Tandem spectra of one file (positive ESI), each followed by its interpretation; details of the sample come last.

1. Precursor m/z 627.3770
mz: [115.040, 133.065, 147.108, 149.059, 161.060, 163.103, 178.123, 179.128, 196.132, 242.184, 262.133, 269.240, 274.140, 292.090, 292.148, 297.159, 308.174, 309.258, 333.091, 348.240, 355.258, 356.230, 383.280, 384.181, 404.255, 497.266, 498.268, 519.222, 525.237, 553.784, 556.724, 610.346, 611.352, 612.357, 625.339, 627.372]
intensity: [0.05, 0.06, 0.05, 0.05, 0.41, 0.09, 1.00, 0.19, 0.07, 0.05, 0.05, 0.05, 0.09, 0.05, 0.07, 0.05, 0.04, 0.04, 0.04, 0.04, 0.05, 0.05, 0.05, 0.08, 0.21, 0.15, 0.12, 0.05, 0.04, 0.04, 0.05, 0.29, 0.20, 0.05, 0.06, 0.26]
ann: ["C5H7O3+", "C9H9O+", null, "C9H9O2+", "C10H9O2+", null, "C11H16NO+", null, "C11H18NO2+", "C12H24N3O2+", "C17H16N3+", null, null, null, null, "C18H21N2O2+", null, "C23H33+", "C24H13O2+", null, null, null, null, "C22H26NO5+", null, null, "C32H36NO4+", null, null, null, null, "C34H48N3O7+", null, null, null, "C34H51N4O7+ precursor"]
Interpretation: The ion is C34H51N4O7+. (p = 0.97). RT 3.2 min.
Chance of each structure for C34H50N4O7 [M+H]+: COc1ccc(CC(OC(=O)C(Cc2ccc(OC)cc2)N(C)C)C(=O)N(C)C(C(=O)N(C)C(C(N)=O)C(C)C)C(C)C)cc1: 0.30 | something else: 0.70

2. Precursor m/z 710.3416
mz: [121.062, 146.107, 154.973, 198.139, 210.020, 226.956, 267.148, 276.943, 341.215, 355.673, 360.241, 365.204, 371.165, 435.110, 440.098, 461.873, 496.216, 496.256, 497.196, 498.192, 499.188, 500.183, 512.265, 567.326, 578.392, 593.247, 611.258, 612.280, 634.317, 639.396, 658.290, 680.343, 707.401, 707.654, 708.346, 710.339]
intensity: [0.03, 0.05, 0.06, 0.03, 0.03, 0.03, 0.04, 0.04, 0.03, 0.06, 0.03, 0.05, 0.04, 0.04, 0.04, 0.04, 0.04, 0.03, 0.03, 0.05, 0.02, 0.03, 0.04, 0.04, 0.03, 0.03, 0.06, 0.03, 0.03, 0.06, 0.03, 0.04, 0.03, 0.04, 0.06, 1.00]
ann: ["C3H9N2O3+", null, null, "C8H21KN3+", null, null, null, null, null, null, null, null, null, null, null, null, "C25H35KN3O5+", null, null, null, "C24H32KN2O7+", "C23H31KN3O7+", null, null, null, null, null, "C34H43KN3O5+", null, null, "C35H45KN3O7+", null, null, null, null, "C36H53KN3O9+ precursor"]
Interpretation: The ion is C36H53KN3O9+. Likely class: Peptidomimetics. This ion alone may not settle the call. (p = 0.92). RT 6.7 min.

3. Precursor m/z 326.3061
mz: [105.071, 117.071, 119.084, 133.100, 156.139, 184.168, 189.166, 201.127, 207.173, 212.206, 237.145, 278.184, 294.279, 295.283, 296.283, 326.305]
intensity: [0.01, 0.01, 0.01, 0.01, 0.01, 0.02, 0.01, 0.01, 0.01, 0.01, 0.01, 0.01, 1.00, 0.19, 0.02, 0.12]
ann: [null, null, null, null, null, null, null, null, null, null, null, null, "C19H36NO+", null, null, "C20H40NO2+ precursor"]
Interpretation: Ion C20H40NO2+, likely [M+H]+ of C20H39NO2; structure open. (p = 0.98). RT 7.3 min.

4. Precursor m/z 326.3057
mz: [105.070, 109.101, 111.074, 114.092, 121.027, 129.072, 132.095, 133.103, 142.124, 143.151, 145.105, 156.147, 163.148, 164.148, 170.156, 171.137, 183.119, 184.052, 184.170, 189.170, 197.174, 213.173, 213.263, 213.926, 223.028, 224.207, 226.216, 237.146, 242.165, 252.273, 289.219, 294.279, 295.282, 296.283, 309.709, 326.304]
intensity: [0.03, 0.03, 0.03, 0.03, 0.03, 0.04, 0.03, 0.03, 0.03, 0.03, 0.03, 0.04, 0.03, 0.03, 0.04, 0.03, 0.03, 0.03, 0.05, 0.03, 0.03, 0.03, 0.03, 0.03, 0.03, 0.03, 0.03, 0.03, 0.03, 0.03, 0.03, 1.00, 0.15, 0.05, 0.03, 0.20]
ann: [null, null, null, null, null, null, null, null, null, null, null, null, null, null, null, null, null, null, "C11H22NO+", null, null, null, null, null, null, null, null, null, null, null, null, "C19H36NO+", null, null, null, "C20H40NO2+ precursor"]
Interpretation: The ion is C20H40NO2+. (p = 0.91). RT 7.3 min.

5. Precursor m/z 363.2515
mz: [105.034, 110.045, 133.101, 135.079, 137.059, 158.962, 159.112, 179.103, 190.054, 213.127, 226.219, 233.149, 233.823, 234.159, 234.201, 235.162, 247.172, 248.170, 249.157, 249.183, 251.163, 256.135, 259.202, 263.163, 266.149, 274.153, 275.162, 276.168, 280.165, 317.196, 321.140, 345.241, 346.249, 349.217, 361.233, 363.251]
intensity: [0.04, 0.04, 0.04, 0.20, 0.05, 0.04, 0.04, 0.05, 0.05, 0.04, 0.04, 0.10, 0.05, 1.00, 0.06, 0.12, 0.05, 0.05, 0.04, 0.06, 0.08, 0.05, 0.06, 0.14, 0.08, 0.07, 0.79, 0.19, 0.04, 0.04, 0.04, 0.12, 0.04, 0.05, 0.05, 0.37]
ann: ["C7H5O+", null, "C10H13+", null, null, null, null, "C9H16NaO2+", null, null, null, "C13H22NaO2+", null, null, null, null, null, null, null, null, null, null, "C16H28NaO+", "C14H24NaO3+", null, null, "C15H24NaO3+", null, null, null, null, "C20H34NaO3+", null, null, null, "C20H36NaO4+ precursor"]
Interpretation: Ion C20H36NaO4+, likely [M+Na]+ of C20H36O4; structure open. (p = 0.93). RT 8.1 min.

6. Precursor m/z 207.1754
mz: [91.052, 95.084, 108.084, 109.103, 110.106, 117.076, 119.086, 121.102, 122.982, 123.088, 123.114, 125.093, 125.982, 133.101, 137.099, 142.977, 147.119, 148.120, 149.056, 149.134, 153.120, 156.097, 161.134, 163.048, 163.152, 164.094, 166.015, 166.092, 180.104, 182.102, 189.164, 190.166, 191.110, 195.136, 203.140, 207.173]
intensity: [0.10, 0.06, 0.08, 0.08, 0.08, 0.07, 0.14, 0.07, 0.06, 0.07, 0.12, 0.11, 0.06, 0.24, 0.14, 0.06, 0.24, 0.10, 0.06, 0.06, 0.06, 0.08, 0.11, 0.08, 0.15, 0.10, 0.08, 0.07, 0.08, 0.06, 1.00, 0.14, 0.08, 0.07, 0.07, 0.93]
ann: [null, "C7H11+", null, "C8H13+", null, null, "C9H11+", "C9H13+", null, null, null, null, null, "C10H13+", null, null, null, null, null, "C11H17+", null, null, "C12H17+", null, null, null, null, null, null, null, "C14H21+", null, null, null, null, "C14H23O+ precursor"]
Interpretation: The ion is C14H23O+. (p = 0.95). RT 8.2 min.

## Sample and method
Source: Cyanobacteria
MS platform: maXis
Preparation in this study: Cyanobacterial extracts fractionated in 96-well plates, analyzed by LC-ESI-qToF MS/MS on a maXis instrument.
Method: LC-ESI-qToF MS/MS, maXis
Study: Cyanobacteria
Accession: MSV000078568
